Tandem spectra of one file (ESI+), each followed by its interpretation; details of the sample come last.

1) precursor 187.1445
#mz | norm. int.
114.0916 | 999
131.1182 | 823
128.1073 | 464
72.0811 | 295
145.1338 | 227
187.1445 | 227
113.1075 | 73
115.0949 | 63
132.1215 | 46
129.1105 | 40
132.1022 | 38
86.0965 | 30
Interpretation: Ion formula C9H19N2O2+; adduct and structure open. Likely class: Carboxylic acids and derivatives. Possibly formed in the source. Confidence 1.00. RT 0.7 min.
Assigned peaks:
187.1445: C9H19N2O2+ precursor
145.1338: C7H17N2O+ (loss of C2H2O)
131.1182: C6H15N2O+ (loss of C3H4O)
128.1073: C7H14NO+ (loss of C2H5NO)
114.0916: C6H12NO+ (loss of C3H7NO)
113.1075: C6H13N2+ (loss of C3H6O2)
72.0811: C4H10N+

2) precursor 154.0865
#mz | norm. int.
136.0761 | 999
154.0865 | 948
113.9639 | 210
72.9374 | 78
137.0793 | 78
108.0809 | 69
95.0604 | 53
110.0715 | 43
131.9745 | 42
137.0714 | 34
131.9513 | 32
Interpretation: Ion formula C8H12NO2+; adduct and structure open. Confidence 1.00. RT 0.7 min.
Assigned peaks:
154.0865: C8H12NO2+ precursor
136.0761: C8H10NO+ (loss of H2O)
108.0809: C7H10N+ (loss of CH2O2)

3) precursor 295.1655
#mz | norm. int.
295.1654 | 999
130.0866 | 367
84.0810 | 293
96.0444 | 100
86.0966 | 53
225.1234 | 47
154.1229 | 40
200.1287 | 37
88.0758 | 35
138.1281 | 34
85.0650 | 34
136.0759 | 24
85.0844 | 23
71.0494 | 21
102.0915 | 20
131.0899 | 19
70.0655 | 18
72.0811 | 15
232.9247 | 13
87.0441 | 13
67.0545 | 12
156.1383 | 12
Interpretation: Ion formula C15H23N2O4+; adduct and structure open. Likely class: Carboxylic acids and derivatives. Confidence 0.92. RT 0.7 min.
Assigned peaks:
295.1654: C15H23N2O4+ precursor
225.1234: C11H17N2O3+ (loss of C4H6O)
200.1287: C10H18NO3+ (loss of C5H5NO)
154.1229: C9H16NO+
138.1281: C9H16N+
136.0759: C8H10NO+
130.0866: C6H12NO2+
102.0915: C5H12NO+
96.0444: C5H6NO+
88.0758: C4H10NO+
86.0966: C5H12N+
85.0650: C5H9O+
84.0810: C5H10N+
71.0494: C4H7O+
70.0655: C4H8N+

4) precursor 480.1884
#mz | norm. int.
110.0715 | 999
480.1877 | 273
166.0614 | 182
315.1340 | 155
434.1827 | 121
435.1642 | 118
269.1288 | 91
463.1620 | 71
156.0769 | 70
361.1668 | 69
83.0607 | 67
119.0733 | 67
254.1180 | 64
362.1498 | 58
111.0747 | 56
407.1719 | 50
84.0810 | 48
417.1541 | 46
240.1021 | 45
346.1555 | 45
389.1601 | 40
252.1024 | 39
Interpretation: C24H26N5O6+; most likely C24H25N5O6 as [M+H]+. No structure assigned. Confidence 0.93. RT 0.8 min.
Assigned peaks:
480.1877: C24H26N5O6+ precursor
463.1620: C24H23N4O6+ (loss of NH3)
434.1827: C23H24N5O4+ (loss of CH2O2)
407.1719: C22H23N4O4+ (loss of C2H3NO2)
362.1498: C21H20N3O3+
361.1668: C21H21N4O2+
346.1555: C21H20N3O2+
315.1340: C17H19N2O4+
269.1288: C16H17N2O2+
254.1180: C16H16NO2+
240.1021: C15H14NO2+
166.0614: C7H8N3O2+
156.0769: C6H10N3O2+
110.0715: C5H8N3+
84.0810: C5H10N+
83.0607: C4H7N2+
Ranked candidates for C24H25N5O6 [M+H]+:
NC1Cc2ccc(O)c(c2)Oc2ccc(cc2)CC(C(=O)O)NC(=O)C(Cc2cnc[nH]2)NC1=O (in silico): 0.12
not listed: 0.88

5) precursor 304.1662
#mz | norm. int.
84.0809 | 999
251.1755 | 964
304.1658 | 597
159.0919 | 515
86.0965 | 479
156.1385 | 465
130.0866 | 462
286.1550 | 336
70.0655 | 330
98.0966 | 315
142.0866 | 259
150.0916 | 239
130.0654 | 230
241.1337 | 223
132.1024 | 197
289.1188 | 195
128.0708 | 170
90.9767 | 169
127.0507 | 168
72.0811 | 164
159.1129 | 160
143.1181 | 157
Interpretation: C16H22N3O3+; most likely C16H21N3O3 as [M+H]+. No structure assigned. Confidence 0.95. RT 0.8 min.
Assigned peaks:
304.1658: C16H22N3O3+ precursor
286.1550: C16H20N3O2+ (loss of H2O)
241.1337: C15H17N2O+ (loss of CH5NO2)
159.1129: C7H15N2O2+
159.0919: C10H11N2+
156.1385: C9H18NO+
150.0916: C9H12NO+
143.1181: C7H15N2O+
142.0866: C7H12NO2+
132.1024: C6H14NO2+
130.0866: C6H12NO2+
130.0654: C9H8N+
128.0708: C6H10NO2+
127.0507: C5H7N2O2+
98.0966: C6H12N+
86.0965: C5H12N+
84.0809: C5H10N+
72.0811: C4H10N+
70.0655: C4H8N+

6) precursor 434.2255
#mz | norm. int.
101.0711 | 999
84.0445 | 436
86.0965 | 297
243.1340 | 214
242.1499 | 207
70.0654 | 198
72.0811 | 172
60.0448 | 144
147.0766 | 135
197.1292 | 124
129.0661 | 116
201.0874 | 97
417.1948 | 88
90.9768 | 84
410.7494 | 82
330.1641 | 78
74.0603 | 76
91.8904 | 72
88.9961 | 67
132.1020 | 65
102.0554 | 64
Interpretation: C17H32N5O8+; most likely C17H31N5O8 as [M+H]+. No structure assigned. Likely class: Polypeptides. Confidence 0.97. RT 0.8 min.
Assigned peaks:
243.1340: C11H19N2O4+
242.1499: C11H20N3O3+
201.0874: C8H13N2O4+
197.1292: C10H17N2O2+
147.0766: C5H11N2O3+
132.1020: C6H14NO2+
129.0661: C5H9N2O2+
102.0554: C4H8NO2+
101.0711: C4H9N2O+
86.0965: C5H12N+
84.0445: C4H6NO+
74.0603: C3H8NO+
72.0811: C4H10N+
70.0654: C4H8N+
60.0448: C2H6NO+

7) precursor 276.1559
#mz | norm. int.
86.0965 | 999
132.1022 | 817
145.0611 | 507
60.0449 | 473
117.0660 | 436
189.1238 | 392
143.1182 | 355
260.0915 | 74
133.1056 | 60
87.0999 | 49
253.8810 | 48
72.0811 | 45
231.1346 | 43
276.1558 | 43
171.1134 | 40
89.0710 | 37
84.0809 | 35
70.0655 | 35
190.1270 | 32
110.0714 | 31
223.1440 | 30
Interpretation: C11H22N3O5+; most likely C11H21N3O5 as [M+H]+. No structure assigned. Confidence 1.00. RT 0.8 min.
Assigned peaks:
276.1558: C11H22N3O5+ precursor
231.1346: C10H19N2O4+ (loss of CH3NO)
189.1238: C8H17N2O3+ (loss of C3H5NO2)
171.1134: C8H15N2O2+
145.0611: C5H9N2O3+
143.1182: C7H15N2O+
132.1022: C6H14NO2+
117.0660: C4H9N2O2+
86.0965: C5H12N+
72.0811: C4H10N+
60.0449: C2H6NO+
Ranked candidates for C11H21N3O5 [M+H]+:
Ser-Gly-Leu, CC(C)CC(NC(=O)CNC(=O)C(N)CO)C(=O)O: 0.45
Ser-Gly-Ile, CCC(C)C(NC(=O)CNC(=O)C(N)CO)C(=O)O: 0.05
not listed: 0.50

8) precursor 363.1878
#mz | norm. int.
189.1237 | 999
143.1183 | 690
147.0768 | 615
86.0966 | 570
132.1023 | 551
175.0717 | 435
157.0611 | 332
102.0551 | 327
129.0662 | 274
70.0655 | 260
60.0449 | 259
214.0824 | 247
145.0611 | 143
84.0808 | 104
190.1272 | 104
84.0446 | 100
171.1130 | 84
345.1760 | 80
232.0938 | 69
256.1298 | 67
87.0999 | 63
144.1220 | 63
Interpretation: C14H27N4O7+; most likely C14H26N4O7 as [M+H]+. No structure assigned. Confidence 0.99. RT 0.8 min.
Assigned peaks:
256.1298: C11H18N3O4+
232.0938: C8H14N3O5+
214.0824: C8H12N3O4+
189.1237: C8H17N2O3+
175.0717: C6H11N2O4+
171.1130: C8H15N2O2+
157.0611: C6H9N2O3+
147.0768: C5H11N2O3+
145.0611: C5H9N2O3+
143.1183: C7H15N2O+
132.1023: C6H14NO2+
129.0662: C5H9N2O2+
102.0551: C4H8NO2+
86.0966: C5H12N+
84.0808: C5H10N+
84.0446: C4H6NO+
70.0655: C4H8N+
60.0449: C2H6NO+
Ranked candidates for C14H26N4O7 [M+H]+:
CC(C)CC(NC(=O)CNC(=O)C(CO)NC(=O)C(N)CO)C(=O)O (in silico): 0.15
not listed: 0.85

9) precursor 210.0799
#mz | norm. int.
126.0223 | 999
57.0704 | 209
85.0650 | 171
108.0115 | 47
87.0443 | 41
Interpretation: C7H16NO4S+; most likely C7H15NO4S as [M+H]+. No structure assigned. Likely class: Fatty Acyls. Confidence 0.98. RT 0.8 min.
Assigned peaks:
126.0223: C2H8NO3S+ (loss of C5H8O)
108.0115: C2H6NO2S+
87.0443: C4H7O2+
85.0650: C5H9O+
57.0704: C4H9+

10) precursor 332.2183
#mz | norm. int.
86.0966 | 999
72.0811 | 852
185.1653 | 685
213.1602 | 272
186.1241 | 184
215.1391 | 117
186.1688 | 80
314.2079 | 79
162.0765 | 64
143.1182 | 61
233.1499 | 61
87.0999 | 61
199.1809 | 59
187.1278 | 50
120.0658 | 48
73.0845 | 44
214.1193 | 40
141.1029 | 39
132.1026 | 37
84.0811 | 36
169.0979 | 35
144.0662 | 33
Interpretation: C15H30N3O5+; most likely C15H29N3O5 as [M+H]+. No structure assigned. Confidence 0.98. RT 0.8 min.
Assigned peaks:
314.2079: C15H28N3O4+ (loss of H2O)
233.1499: C10H21N2O4+ (loss of C5H9NO)
215.1391: C10H19N2O3+
214.1193: C9H16N3O3+
213.1602: C11H21N2O2+
199.1809: C11H23N2O+
186.1241: C8H16N3O2+
185.1653: C10H21N2O+
162.0765: C6H12NO4+
143.1182: C7H15N2O+
120.0658: C4H10NO3+
86.0966: C5H12N+
72.0811: C4H10N+
Ranked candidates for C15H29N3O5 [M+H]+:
Leu-Val-Thr, CC(C)CC(N)C(=O)NC(C(=O)NC(C(=O)O)C(C)O)C(C)C: 0.09
Ile-Val-Thr, CCC(C)C(N)C(=O)NC(C(=O)NC(C(=O)O)C(C)O)C(C)C: 0.03
not listed: 0.88

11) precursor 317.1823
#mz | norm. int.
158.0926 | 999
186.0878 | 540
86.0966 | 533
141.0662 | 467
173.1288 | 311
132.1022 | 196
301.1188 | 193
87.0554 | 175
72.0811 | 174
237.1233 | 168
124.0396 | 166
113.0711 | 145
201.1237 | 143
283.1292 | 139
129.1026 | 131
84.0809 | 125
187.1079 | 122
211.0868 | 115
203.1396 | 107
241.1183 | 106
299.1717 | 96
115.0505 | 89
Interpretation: C13H25N4O5+; most likely C13H24N4O5 as [M+H]+. No structure assigned. Confidence 0.99. RT 0.8 min.
Assigned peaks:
299.1717: C13H23N4O4+ (loss of H2O)
241.1183: C11H17N2O4+ (loss of C2H8N2O)
237.1233: C12H17N2O3+ (loss of CH8N2O2)
203.1396: C9H19N2O3+
201.1237: C9H17N2O3+
187.1079: C8H15N2O3+
186.0878: C7H12N3O3+
173.1288: C8H17N2O2+
158.0926: C6H12N3O2+
141.0662: C6H9N2O2+
132.1022: C6H14NO2+
129.1026: C6H13N2O+
124.0396: C6H6NO2+
115.0505: C4H7N2O2+
113.0711: C5H9N2O+
87.0554: C3H7N2O+
86.0966: C5H12N+
84.0809: C5H10N+
72.0811: C4H10N+
Ranked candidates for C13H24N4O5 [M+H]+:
Asn-Ala-Ile, CCC(C)C(NC(=O)C(C)NC(=O)C(N)CC(N)=O)C(=O)O: 0.11
Asn-Ala-Leu, CC(C)CC(NC(=O)C(C)NC(=O)C(N)CC(N)=O)C(=O)O: 0.11
not listed: 0.78

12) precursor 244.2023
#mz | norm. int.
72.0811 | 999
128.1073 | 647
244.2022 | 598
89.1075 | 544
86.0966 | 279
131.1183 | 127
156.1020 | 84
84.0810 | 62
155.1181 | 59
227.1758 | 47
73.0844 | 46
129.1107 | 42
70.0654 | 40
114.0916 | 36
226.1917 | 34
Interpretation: C12H26N3O2+; most likely C12H25N3O2 as [M+H]+. No structure assigned. Confidence 0.99. RT 0.9 min.
Assigned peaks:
244.2022: C12H26N3O2+ precursor
227.1758: C12H23N2O2+ (loss of NH3)
156.1020: C8H14NO2+ (loss of C4H12N2)
155.1181: C8H15N2O+ (loss of C4H11NO)
131.1183: C6H15N2O+
128.1073: C7H14NO+
89.1075: C4H13N2+
86.0966: C5H12N+
84.0810: C5H10N+
72.0811: C4H10N+
Ranked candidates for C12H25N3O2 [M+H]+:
CC(=O)NC(CC(C)C)C(=O)NCCCCN (in silico): 0.12
CCC(C)C(NC(C)=O)C(=O)NCCCCN (in silico): 0.06
not listed: 0.82

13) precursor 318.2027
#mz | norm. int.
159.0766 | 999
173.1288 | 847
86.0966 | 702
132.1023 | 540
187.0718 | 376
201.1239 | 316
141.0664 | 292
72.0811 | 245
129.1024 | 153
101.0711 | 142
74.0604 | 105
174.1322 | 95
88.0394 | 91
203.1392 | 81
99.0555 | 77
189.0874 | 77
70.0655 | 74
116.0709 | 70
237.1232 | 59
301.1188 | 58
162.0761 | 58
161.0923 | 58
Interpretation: C14H28N3O5+; most likely C14H27N3O5 as [M+H]+. No structure assigned. Likely class: Polypeptides. Confidence 0.97. RT 0.9 min.
Assigned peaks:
237.1232: C12H17N2O3+ (loss of C2H11NO2)
203.1392: C9H19N2O3+
201.1239: C9H17N2O3+
189.0874: C7H13N2O4+
187.0718: C7H11N2O4+
173.1288: C8H17N2O2+
162.0761: C6H12NO4+
161.0923: C6H13N2O3+
159.0766: C6H11N2O3+
141.0664: C6H9N2O2+
132.1023: C6H14NO2+
129.1024: C6H13N2O+
116.0709: C5H10NO2+
101.0711: C4H9N2O+
99.0555: C4H7N2O+
88.0394: C3H6NO2+
86.0966: C5H12N+
74.0604: C3H8NO+
72.0811: C4H10N+
70.0655: C4H8N+
Ranked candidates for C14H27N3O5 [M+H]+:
Thr-Val-Val, CC(C)C(NC(=O)C(NC(=O)C(N)C(C)O)C(C)C)C(=O)O: 0.15
Ser-Leu-Val, CC(C)CC(NC(=O)C(N)CO)C(=O)NC(C(=O)O)C(C)C: 0.03
not listed: 0.82

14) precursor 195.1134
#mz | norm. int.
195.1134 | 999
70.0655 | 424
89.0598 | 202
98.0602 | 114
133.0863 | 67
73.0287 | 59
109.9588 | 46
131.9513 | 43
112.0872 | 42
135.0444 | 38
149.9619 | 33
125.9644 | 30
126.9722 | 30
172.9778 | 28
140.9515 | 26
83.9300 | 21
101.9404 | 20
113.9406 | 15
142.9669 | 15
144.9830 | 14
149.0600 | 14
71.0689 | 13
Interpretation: C10H15N2O2+; most likely C10H14N2O2 as [M+H]+. No structure assigned. Confidence 0.93. RT 0.9 min.
Assigned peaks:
195.1134: C10H15N2O2+ precursor
135.0444: C8H7O2+ (loss of C2H8N2)
98.0602: C5H8NO+ (loss of C5H7NO)
73.0287: C3H5O2+
70.0655: C4H8N+
Ranked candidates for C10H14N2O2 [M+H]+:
O=C1C2CCCN2C(=O)C2CCCN12: 0.50
C=CCC1NC(=O)C2CCCN2C1=O: 0.04
O=C1NC2(CCC2)C(=O)N2CCCC12: 0.03
not listed: 0.43

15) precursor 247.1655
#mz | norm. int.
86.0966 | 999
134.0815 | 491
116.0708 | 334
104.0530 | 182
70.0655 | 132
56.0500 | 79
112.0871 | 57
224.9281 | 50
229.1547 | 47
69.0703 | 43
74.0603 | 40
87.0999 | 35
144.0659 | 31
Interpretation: C11H23N2O4+; most likely C11H22N2O4 as [M+H]+. No structure assigned. Confidence 0.97. RT 0.9 min.
Assigned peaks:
229.1547: C11H21N2O3+ (loss of H2O)
134.0815: C5H12NO3+
116.0708: C5H10NO2+
86.0966: C5H12N+
70.0655: C4H8N+
69.0703: C5H9+
56.0500: C3H6N+

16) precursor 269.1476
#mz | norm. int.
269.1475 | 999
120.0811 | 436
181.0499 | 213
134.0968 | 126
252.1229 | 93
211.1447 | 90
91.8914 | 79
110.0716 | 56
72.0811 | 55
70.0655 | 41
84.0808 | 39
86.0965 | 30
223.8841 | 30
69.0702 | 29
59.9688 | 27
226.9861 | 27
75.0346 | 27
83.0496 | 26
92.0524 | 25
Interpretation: C11H22N2NaO4+; most likely C11H22N2O4 as [M+Na]+. No structure assigned. Another ion of the same compound would help confirm this. Confidence 0.93. RT 0.9 min.
Assigned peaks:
269.1475: C11H22N2NaO4+ precursor
211.1447: C11H19N2O2+ (loss of H3NaO2)
134.0968: C9H12N+
120.0811: C8H10N+
86.0965: C5H12N+
84.0808: C5H10N+
83.0496: C5H7O+
72.0811: C4H10N+
70.0655: C4H8N+
69.0702: C5H9+

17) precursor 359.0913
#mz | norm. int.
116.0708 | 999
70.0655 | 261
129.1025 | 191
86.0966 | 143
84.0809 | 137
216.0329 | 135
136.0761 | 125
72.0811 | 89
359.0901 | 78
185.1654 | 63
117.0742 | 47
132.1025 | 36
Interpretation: C14H19N2O7S+; most likely C14H18N2O7S as [M+H]+. No structure assigned. Confidence 0.98. RT 0.9 min.
Assigned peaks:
359.0901: C14H19N2O7S+ precursor
216.0329: C8H10NO4S+
136.0761: C8H10NO+
129.1025: C6H13N2O+
116.0708: C5H10NO2+
86.0966: C5H12N+
84.0809: C5H10N+
72.0811: C4H10N+
70.0655: C4H8N+
Ranked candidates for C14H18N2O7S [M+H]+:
NC(Cc1ccc(OS(=O)(=O)O)cc1)C(=O)N1CCCC1C(=O)O (in silico): 0.21
not listed: 0.79

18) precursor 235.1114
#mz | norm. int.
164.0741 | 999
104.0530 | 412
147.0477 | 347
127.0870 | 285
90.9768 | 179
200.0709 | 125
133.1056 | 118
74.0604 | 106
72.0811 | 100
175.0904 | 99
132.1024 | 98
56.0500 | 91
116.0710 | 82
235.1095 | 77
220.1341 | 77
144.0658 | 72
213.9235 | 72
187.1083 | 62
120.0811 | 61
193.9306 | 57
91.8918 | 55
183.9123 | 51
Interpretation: C9H19N2O3S+; most likely C9H18N2O3S as [M+H]+. No structure assigned. Likely class: Carboxylic acids and derivatives. Confidence 0.97. RT 0.9 min.
Assigned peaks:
235.1095: C9H19N2O3S+ precursor
187.1083: C8H15N2O3+ (loss of CH4S)
175.0904: C7H15N2OS+ (loss of C2H4O2)
164.0741: C6H14NO2S+ (loss of C3H5NO)
147.0477: C6H11O2S+ (loss of C3H8N2O)
144.0658: C6H10NO3+ (loss of C3H9NS)
133.1056: C7H17S+
132.1024: C6H14NO2+
127.0870: C6H11N2O+
120.0811: C8H10N+
116.0710: C5H10NO2+
104.0530: C4H10NS+
74.0604: C3H8NO+
72.0811: C4H10N+
56.0500: C3H6N+
Ranked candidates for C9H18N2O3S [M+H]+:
COC(=O)C(CCSC)NC(=O)C(C)N (in silico): 0.12
not listed: 0.88

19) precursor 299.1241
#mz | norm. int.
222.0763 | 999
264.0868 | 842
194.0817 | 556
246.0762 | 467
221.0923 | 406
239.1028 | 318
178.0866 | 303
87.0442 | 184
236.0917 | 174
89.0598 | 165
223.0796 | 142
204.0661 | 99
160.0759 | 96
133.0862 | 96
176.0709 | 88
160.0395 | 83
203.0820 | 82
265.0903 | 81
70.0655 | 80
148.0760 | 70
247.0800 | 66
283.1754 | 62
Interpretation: Ion formula probably C13H19N2O6+. Confidence 0.74. RT 1.0 min.
Assigned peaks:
264.0868: C13H14NO5+ (loss of H2O + NH3)
246.0762: C13H12NO4+ (loss of 2 H2O + NH3)
239.1028: C11H15N2O4+ (loss of C2H4O2)
236.0917: C12H14NO4+ (loss of CH5NO2)
222.0763: C11H12NO4+ (loss of C2H7NO2)
221.0923: C11H13N2O3+ (loss of C2H6O3)
204.0661: C11H10NO3+ (loss of C2H9NO3)
203.0820: C11H11N2O2+ (loss of C2H8O4)
194.0817: C10H12NO3+
178.0866: C10H12NO2+
176.0709: C10H10NO2+
160.0759: C10H10NO+
160.0395: C9H6NO2+
148.0760: C9H10NO+
133.0862: C6H13O3+
89.0598: C4H9O2+
87.0442: C4H7O2+
70.0655: C4H8N+
Ranked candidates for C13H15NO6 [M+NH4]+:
O=C(O)CCc1cc(O)c2n(c1=O)C(C(=O)O)CCC2: 0.16
not listed: 0.84

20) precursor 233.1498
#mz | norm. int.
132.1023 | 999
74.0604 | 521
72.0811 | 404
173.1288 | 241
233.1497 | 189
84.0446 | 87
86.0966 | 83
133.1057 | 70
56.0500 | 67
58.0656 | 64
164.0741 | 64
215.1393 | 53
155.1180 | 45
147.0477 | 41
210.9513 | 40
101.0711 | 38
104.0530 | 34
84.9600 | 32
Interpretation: C10H21N2O4+; most likely C10H20N2O4 as [M+H]+. No structure assigned. Confidence 1.00. RT 1.0 min.
Assigned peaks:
233.1497: C10H21N2O4+ precursor
215.1393: C10H19N2O3+ (loss of H2O)
173.1288: C8H17N2O2+ (loss of C2H4O2)
155.1180: C8H15N2O+ (loss of C2H6O3)
132.1023: C6H14NO2+
86.0966: C5H12N+
84.0446: C4H6NO+
74.0604: C3H8NO+
72.0811: C4H10N+
58.0656: C3H8N+
56.0500: C3H6N+
Ranked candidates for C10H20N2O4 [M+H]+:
COC(=O)C(NC(=O)C(N)C(C)O)C(C)C (in silico): 0.23
not listed: 0.77

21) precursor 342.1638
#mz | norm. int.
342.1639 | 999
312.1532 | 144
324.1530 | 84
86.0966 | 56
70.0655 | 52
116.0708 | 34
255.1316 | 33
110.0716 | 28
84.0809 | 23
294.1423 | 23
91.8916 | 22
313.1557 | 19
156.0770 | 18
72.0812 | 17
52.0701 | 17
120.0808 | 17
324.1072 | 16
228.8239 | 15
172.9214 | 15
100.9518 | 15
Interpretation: C13H25N3NaO6+; most likely C13H25N3O6 as [M+Na]+. No structure assigned. Confidence 0.96. RT 1.0 min.
Assigned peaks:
342.1639: C13H25N3NaO6+ precursor
324.1530: C13H23N3NaO5+ (loss of H2O)
312.1532: C12H23N3NaO5+ (loss of CH2O)
294.1423: C12H21N3NaO4+ (loss of CH4O2)
255.1316: C10H20N2NaO4+ (loss of C3H5NO2)
156.0770: C6H10N3O2+
120.0808: C8H10N+
116.0708: C5H10NO2+
110.0716: C5H8N3+
86.0966: C5H12N+
84.0809: C5H10N+
72.0812: C4H10N+
70.0655: C4H8N+

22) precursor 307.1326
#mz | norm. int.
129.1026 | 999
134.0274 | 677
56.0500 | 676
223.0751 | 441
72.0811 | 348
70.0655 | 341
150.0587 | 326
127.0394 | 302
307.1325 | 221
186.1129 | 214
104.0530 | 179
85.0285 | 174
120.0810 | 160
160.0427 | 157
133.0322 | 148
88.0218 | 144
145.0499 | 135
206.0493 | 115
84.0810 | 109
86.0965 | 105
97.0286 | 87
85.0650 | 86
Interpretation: Level 3: C12H22N2O5S | [M+H]+ | CCCCC(=O)NC(CCSCC(N)C(=O)O)C(=O)O or isomer. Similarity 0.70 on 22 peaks. RT 1.0 min.
Assigned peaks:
307.1325: C12H23N2O5S+ precursor
223.0751: C7H15N2O4S+ (loss of C5H8O)
186.1129: C9H16NO3+
160.0427: C6H10NO2S+
150.0587: C5H12NO2S+
134.0274: C4H8NO2S+
129.1026: C6H13N2O+
127.0394: C6H7O3+
120.0810: C8H10N+
104.0530: C4H10NS+
88.0218: C3H6NS+
86.0965: C5H12N+
85.0650: C5H9O+
84.0810: C5H10N+
72.0811: C4H10N+
70.0655: C4H8N+
56.0500: C3H6N+

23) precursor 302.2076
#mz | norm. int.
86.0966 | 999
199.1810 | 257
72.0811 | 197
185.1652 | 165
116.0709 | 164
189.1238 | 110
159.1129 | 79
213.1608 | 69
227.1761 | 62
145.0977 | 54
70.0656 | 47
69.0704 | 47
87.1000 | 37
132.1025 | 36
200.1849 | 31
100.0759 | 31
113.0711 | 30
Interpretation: C14H28N3O4+; most likely C14H27N3O4 as [M+H]+. No structure assigned. Confidence 0.96. RT 1.0 min.
Assigned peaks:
227.1761: C12H23N2O2+ (loss of C2H5NO2)
213.1608: C11H21N2O2+ (loss of C3H7NO2)
199.1810: C11H23N2O+
189.1238: C8H17N2O3+
185.1652: C10H21N2O+
159.1129: C7H15N2O2+
145.0977: C6H13N2O2+
116.0709: C5H10NO2+
86.0966: C5H12N+
72.0811: C4H10N+
70.0656: C4H8N+
69.0704: C5H9+

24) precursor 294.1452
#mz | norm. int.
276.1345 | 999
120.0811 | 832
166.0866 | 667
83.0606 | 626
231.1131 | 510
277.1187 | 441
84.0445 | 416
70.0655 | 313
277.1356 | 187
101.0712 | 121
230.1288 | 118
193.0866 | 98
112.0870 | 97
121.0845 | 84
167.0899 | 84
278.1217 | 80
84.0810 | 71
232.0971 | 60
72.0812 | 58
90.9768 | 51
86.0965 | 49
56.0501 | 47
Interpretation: Ion formula C14H20N3O4+; adduct and structure open. Confidence 1.00. RT 1.0 min.
Assigned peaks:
277.1187: C14H17N2O4+ (loss of NH3)
276.1345: C14H18N3O3+ (loss of H2O)
232.0971: C13H14NO3+ (loss of CH6N2O)
231.1131: C13H15N2O2+ (loss of CH5NO2)
230.1288: C13H16N3O+ (loss of CH2O2 + H2O)
193.0866: C11H13O3+
166.0866: C9H12NO2+
120.0811: C8H10N+
112.0870: C5H10N3+
101.0712: C4H9N2O+
86.0965: C5H12N+
84.0810: C5H10N+
84.0445: C4H6NO+
83.0606: C4H7N2+
72.0812: C4H10N+
70.0655: C4H8N+
56.0501: C3H6N+

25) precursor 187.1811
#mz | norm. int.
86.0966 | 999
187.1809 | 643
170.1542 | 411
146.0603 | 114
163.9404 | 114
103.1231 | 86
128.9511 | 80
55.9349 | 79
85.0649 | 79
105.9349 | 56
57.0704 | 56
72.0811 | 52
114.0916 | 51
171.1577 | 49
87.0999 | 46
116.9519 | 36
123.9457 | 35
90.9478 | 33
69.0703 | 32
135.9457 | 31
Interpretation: C10H23N2O+; most likely C10H22N2O as [M+H]+. No structure assigned. Confidence 0.95. RT 1.0 min.
Assigned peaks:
187.1809: C10H23N2O+ precursor
170.1542: C10H20NO+ (loss of NH3)
114.0916: C6H12NO+ (loss of C4H11N)
103.1231: C5H15N2+ (loss of C5H8O)
86.0966: C5H12N+
85.0649: C5H9O+
72.0811: C4H10N+
57.0704: C4H9+
Ranked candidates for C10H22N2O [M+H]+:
C5:0 Cadaverine, CCCCC(=O)NCCCCCN (in silico): 0.06
N-(5-aminopentyl)-3-methylbutanamide, CC(C)CC(=O)NCCCCCN (in silico): 0.05
not listed: 0.89

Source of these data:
Organism: Homo sapiens
Mass spectrometer: Q Exactive
Preparation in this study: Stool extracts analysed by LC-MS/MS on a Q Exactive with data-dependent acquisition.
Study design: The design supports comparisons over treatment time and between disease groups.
Clinical group: inflammatory bowel disease
Material: feces
Time: week 2
Title: Untargeted Metabolomics Samples UCSD
